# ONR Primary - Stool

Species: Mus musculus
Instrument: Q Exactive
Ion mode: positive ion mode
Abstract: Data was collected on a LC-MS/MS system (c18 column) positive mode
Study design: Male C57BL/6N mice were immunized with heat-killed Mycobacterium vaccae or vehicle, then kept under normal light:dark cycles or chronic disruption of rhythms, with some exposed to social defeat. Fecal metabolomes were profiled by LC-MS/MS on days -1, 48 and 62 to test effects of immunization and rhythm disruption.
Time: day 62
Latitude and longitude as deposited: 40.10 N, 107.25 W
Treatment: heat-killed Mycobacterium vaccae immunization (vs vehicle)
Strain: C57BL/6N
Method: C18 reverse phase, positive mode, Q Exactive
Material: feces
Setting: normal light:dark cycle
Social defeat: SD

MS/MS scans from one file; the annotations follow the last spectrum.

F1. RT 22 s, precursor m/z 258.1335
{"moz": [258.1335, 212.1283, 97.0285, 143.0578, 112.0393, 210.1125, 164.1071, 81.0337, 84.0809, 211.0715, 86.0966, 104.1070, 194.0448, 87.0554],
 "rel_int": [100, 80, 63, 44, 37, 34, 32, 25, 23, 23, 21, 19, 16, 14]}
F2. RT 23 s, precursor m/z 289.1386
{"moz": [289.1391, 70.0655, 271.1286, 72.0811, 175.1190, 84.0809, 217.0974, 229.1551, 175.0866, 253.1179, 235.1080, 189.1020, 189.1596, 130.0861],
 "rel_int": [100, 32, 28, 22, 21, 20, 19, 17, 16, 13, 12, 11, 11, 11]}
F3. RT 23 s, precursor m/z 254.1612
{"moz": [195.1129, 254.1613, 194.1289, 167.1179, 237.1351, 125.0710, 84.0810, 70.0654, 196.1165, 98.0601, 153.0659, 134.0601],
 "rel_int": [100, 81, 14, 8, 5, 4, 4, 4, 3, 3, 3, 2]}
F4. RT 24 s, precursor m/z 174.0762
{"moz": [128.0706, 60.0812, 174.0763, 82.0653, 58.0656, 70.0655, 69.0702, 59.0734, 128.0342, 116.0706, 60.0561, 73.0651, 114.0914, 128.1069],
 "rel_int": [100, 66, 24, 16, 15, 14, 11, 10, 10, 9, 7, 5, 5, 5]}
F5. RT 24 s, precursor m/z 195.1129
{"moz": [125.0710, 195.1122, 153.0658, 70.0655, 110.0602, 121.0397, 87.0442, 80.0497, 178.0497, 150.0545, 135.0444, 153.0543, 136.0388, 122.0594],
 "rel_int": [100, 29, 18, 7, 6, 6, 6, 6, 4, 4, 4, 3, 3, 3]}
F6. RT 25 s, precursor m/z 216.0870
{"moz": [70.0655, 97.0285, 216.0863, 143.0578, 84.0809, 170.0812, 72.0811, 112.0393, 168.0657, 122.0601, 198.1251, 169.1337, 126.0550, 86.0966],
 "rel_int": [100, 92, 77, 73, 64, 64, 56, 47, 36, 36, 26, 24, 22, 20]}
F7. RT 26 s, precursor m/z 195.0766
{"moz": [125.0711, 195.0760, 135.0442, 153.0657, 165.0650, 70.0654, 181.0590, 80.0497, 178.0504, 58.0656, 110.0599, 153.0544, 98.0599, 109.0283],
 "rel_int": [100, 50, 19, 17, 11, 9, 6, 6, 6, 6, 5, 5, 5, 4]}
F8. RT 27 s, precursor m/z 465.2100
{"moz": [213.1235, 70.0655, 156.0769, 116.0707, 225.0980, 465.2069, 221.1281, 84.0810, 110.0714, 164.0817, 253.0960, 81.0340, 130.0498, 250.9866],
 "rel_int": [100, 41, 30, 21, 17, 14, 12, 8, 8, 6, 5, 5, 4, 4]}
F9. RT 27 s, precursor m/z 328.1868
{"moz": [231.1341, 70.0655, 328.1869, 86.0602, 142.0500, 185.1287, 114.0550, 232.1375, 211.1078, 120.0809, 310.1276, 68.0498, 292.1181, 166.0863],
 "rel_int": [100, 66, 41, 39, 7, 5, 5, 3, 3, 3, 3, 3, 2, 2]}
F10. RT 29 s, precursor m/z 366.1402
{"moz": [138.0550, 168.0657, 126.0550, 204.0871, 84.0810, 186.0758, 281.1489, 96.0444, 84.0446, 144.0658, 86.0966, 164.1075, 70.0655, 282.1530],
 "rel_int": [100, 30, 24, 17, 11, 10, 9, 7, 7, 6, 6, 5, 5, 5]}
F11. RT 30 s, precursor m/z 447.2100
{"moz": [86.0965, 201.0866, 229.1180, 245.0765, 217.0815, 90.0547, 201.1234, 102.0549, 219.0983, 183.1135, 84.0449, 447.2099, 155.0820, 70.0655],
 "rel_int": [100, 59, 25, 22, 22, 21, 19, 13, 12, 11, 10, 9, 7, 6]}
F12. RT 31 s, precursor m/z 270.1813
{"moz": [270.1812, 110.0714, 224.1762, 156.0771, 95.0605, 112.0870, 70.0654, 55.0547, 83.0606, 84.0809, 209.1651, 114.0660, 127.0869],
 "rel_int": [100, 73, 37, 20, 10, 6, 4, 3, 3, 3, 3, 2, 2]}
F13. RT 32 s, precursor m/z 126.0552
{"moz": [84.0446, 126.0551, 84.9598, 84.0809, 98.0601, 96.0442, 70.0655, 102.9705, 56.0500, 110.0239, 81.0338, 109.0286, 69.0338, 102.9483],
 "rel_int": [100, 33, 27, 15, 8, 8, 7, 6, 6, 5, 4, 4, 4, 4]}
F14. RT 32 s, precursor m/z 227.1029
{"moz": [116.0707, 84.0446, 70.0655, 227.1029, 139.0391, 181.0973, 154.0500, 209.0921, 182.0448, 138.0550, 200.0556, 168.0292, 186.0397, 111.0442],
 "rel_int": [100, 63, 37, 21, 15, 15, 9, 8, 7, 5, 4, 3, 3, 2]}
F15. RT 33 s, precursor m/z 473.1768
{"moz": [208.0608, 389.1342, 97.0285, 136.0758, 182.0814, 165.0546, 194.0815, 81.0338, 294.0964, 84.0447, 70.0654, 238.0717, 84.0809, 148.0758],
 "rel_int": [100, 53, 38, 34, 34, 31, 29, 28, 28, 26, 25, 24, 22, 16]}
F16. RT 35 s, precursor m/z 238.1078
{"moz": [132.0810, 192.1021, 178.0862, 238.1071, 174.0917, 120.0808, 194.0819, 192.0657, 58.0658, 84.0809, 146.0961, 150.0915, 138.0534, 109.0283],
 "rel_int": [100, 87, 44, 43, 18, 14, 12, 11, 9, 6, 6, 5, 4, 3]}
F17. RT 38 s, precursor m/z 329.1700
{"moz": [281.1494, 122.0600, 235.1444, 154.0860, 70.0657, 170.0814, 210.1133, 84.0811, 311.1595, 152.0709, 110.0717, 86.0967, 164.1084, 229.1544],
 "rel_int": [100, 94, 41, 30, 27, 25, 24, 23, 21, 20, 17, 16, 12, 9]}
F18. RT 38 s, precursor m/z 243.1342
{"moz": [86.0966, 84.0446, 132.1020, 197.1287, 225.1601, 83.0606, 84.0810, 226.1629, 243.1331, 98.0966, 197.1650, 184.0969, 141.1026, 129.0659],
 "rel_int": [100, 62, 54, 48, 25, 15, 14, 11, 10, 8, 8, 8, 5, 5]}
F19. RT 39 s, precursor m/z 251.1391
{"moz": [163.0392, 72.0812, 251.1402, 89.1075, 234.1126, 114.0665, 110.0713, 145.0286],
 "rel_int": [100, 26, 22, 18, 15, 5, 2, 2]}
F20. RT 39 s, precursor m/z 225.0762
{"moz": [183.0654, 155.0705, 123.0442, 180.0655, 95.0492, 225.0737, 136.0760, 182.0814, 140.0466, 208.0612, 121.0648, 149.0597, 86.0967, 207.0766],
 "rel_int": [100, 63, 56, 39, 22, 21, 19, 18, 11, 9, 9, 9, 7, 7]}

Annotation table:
F1 (258.1335): Composition C12H20NO5+; not identified further. Class: Carboxylic acids and derivatives.
F2 (289.1386): Main product ions: 271.1286 C12H19N2O5+, 217.0974 C12H13N2O2+, 175.0866 C10H11N2O+, 84.0809 C5H10N+, 72.0811 C4H10N+, 70.0655 C4H8N+. Ion C12H21N2O6+, likely [M+H]+ of C12H20N2O6; structure open. Class: Diazines. Confidence 0.73.
Chance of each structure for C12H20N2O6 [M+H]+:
4-[6-(2,3,4-trihydroxybutyl)pyrazin-2-yl]butane-1,2,3-triol, OCC(O)C(O)Cc1cncc(CC(O)C(O)CO)n1, p=0.10
4-[5-(2,3,4-trihydroxybutyl)pyrazin-2-yl]butane-1,2,3-triol, OCC(O)C(O)Cc1cnc(CC(O)C(O)CO)cn1 (in silico), p=0.05
1-[5-(3,4-dihydroxybutyl)pyrazin-2-yl]butane-1,2,3,4-tetrol, OCC(O)CCc1cnc(C(O)C(O)C(O)CO)cn1, p=0.05
OCC(O)CC(O)c1cnc(CC(O)C(O)CO)cn1, p=0.04
other, p=0.76
F3 (254.1612): Fragment formulas: 237.1351 C11H17N4O2+, 195.1129 C10H15N2O2+, 194.1289 C10H16N3O+, 167.1179 C9H15N2O+. Composition C11H20N5O2+; not identified further. Class: Carboxylic acids and derivatives. Confidence 1.00.
F4 (174.0762): Ion C7H12NO4+, likely [M+H]+ of C7H11NO4; structure open.
F5 (195.1129): Composition C10H15N2O2+; not identified further.
F6 (216.0870): Peaks explained: 97.0285 C5H5O2+, 84.0809 C5H10N+, 70.0655 C4H8N+. Composition C9H14NO5+; not identified further. Confidence 0.98.
F7 (195.0766): Composition C9H11N2O3+; not identified further.
F8 (465.2100): Ion C20H29N6O7+, likely [M+H]+ of C20H28N6O7; structure open.
Chance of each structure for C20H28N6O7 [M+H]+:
NC(CC(=O)O)C(=O)NC(Cc1cnc[nH]1)C(=O)N1CCCC1C(=O)N1CCCC1C(=O)O (in silico), p=0.22
other, p=0.78
F9 (328.1868): Ion C15H26N3O5+, likely [M+H]+ of C15H25N3O5; structure open. Class: Carboxylic acids and derivatives.
Chance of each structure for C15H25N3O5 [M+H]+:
CC(C)C(NC(=O)C1CC(O)CN1C(=O)C1CCCN1)C(=O)O (in silico), p=0.20
other, p=0.80
F10 (366.1402): Gal.beta.1-4GlcNAc, CC(=O)NC1C(O)OC(CO)C(OC2OC(CO)C(O)C(O)C2O)C1O or a close isomer (C14H25NO11, [M+H-H2O]+). Class: Organooxygen compounds.
Chance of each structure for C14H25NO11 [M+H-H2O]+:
Gal.beta.1-4GlcNAc, CC(=O)NC1C(O)OC(CO)C(OC2OC(CO)C(O)C(O)C2O)C1O, p=0.32
Glycan Lacto-N-biose, CC(=O)NC1C(O)OC(CO)C(O)C1OC1OC(CO)C(O)C(O)C1O, p=0.06
other, p=0.62
F11 (447.2100): Ion C18H31N4O9+, likely [M+H]+ of C18H30N4O9; structure open.
Chance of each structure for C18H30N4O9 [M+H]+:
CCC(C)C(N)C(=O)NC(CC(=O)O)C(=O)NC(CCC(=O)O)C(=O)NC(C)C(=O)O (in silico), p=0.15
other, p=0.85
F12 (270.1813): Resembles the [M+H]+ spectrum of a known compound (CCCCCC(CC)NC(Cc1cnc[nH]1)C(=O)O, m/z 268.2020); the precursor differs by +O -CH2. That gives C13H23N3O3 ([M+H]+). The formula is firmer than the structure.
F13 (126.0552): Composition C6H8NO2+; not identified further.
F14 (227.1029): Diagnostic: 70.0655 pyrrolinium (proline/pyrrolidine immonium). Putatively PyroGlu-Pro (C10H14N2O4, [M+H]+): O=C1CCC(C(=O)N2CCCC2C(=O)O)N1. Compound class: Organic acids and derivatives / Carboxylic acids and derivatives.
F15 (473.1768): Ion C20H29N2O11+, likely [M+H]+ of C20H28N2O11; structure open. Class: Carboxylic acids and derivatives.
Chance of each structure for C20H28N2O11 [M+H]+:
O=C(CCC(NCC(=O)C(O)C(O)C(O)CO)C(=O)O)NC(Cc1ccc(O)cc1)C(=O)O (in silico), p=0.12
other, p=0.88
F16 (238.1078): Ion C12H16NO4+, likely [M+H]+ of C12H15NO4; structure open. Class: Carboxylic acids and derivatives.
Chance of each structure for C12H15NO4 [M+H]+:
2-(2-carboxyethylamino)-3-phenylpropanoic acid, O=C(O)CCNC(Cc1ccccc1)C(=O)O (in silico), p=0.22
other, p=0.78
F17 (329.1700): Peaks explained: 281.1494 C14H21N2O4+, 235.1444 C13H19N2O2+, 170.0814 C8H12NO3+, 154.0860 C8H12NO2+, 122.0600 C7H8NO+, 70.0657 C4H8N+. Composition C15H25N2O6+; not identified further. Confidence 0.97.
F18 (243.1342): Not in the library, but it fragments like Pyroglutamylvaline (CC(C)C(NC(=O)C1CCC(=O)N1)C(=O)O) offset by +14.0157 = +CH2. Likely C11H18N2O4, observed as [M+H]+. The scaffold is a hypothesis.
F19 (251.1391): Formula C13H18N2O3, ion [M+H]+. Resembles Caffeoyl putrescin (NCCCCNC(=O)C=Cc1ccc(O)c(O)c1) but not peak for peak; possibly an isomer. Class: Phenylpropanoids and polyketides / Cinnamic acids and derivatives.
F20 (225.0762): Fragments: 183.0654 C9H11O4+, 155.0705 C8H11O3+, 123.0442 C7H7O2+. Ion C11H13O5+, likely [M+H]+ of C11H12O5; structure open. Class: Phenol esters. Confidence 0.99.
Chance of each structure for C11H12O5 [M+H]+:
COc1cc(C=O)cc(OC)c1OC(C)=O, p=0.49
other, p=0.51
